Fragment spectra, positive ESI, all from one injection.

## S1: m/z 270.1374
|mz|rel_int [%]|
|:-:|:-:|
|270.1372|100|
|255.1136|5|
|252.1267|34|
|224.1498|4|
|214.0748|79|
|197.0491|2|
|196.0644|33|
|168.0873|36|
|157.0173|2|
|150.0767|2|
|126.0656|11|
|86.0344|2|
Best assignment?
Ion C11H20N5OS+, likely [M+H]+ of C11H19N5OS; structure open. Likely class: Triazines. Observed at 372 s.
Chance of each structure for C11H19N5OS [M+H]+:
  CS(=O)c1nc(NC2CC2)nc(NC(C)(C)C)n1 (49%)
  something else (51%)
Peaks:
  126.0656: C5H8N3O+
  168.0873: C6H10N5O+
  196.0644: C7H10N5S+
  214.0748: C7H12N5OS+
  224.1498: C10H18N5O+
  252.1267: C11H18N5S+
  270.1372: C11H20N5OS+ precursor

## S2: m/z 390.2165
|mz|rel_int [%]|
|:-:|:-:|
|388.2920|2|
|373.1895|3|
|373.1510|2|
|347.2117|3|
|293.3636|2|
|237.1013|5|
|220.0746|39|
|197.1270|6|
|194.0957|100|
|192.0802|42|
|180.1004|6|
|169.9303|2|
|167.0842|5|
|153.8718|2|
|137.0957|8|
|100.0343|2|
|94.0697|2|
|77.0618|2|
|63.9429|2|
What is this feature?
Ion C24H28N3O2+, likely [M+H]+ of C24H27N3O2; structure open. Observed at 408 s.
Peaks:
  137.0957: C9H13O+
  167.0842: C13H11+
  180.1004: C10H14NO2+
  192.0802: C14H10N+
  194.0957: C14H12N+
  197.1270: C10H17N2O2+
  220.0746: C15H10NO+
  237.1013: C15H13N2O+

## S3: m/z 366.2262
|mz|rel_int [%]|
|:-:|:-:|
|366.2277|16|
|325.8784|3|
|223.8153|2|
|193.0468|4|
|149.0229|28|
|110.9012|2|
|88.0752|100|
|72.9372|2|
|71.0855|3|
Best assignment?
Ion C20H32NO5+, likely [M+H]+ of C20H31NO5; structure open. Likely class: Benzene and substituted derivatives. Observed at 432 s.
Peaks:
  88.0752: C4H10NO+
  149.0229: C8H5O3+
  366.2277: C20H32NO5+ precursor

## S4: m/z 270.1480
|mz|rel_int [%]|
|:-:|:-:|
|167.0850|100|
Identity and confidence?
Ion formula C17H20NO2+; adduct and structure open. Observed at 468 s.
Peaks:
  167.0850: C13H11+

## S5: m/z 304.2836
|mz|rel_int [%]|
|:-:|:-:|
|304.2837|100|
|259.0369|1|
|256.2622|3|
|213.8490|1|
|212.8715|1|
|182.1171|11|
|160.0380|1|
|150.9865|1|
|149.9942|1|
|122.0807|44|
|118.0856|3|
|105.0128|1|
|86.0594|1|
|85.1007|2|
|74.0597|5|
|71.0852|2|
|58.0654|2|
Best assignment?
Ion formula C17H38NO3+; adduct and structure open. Observed at 471 s.
Chance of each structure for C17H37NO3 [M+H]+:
  N,N-bis(2-hydroxyethyl)tridecan-1-amine oxide, CCCCCCCCCCCCC[N+]([O-])(CCO)CCO (39%)
  something else (61%)
Peaks:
  71.0852: C5H11+
  74.0597: C3H8NO+
  85.1007: C6H13+
  118.0856: C5H12NO2+
  122.0807: C4H12NO3+
  256.2622: C16H34NO+
  304.2837: C17H38NO3+ precursor

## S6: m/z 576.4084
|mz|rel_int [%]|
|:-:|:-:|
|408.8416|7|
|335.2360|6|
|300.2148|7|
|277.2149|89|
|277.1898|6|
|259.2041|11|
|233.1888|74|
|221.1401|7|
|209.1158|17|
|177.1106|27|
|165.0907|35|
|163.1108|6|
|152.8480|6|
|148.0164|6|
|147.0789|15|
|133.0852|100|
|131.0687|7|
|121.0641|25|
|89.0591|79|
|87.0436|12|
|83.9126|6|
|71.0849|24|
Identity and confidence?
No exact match. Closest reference: Nonoxynol-9, CCCCCCCCCc1ccc(OCCOCCOCCOCCOCCOCCOCCOCCOCCO)cc1 ([M+NH4]+ 634.4525), shifted by -58.0419 (-C3H6O). Ion C30H58NO9+, neutral C30H54O9. The formula is firmer than the structure. Observed at 577 s.
Peaks:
  71.0849: C5H11+
  87.0436: C4H7O2+
  89.0591: C4H9O2+
  121.0641: C8H9O+
  131.0687: C6H11O3+
  133.0852: C6H13O3+
  147.0789: C10H11O+
  163.1108: C11H15O+
  165.0907: C10H13O2+
  177.1106: C8H17O4+
  209.1158: C12H17O3+
  233.1888: C16H25O+
  277.2149: C18H29O2+

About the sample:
Instrument: LTQ Orbitrap Elite
Material: sea spray aerosol on filter
Run type: standard
Data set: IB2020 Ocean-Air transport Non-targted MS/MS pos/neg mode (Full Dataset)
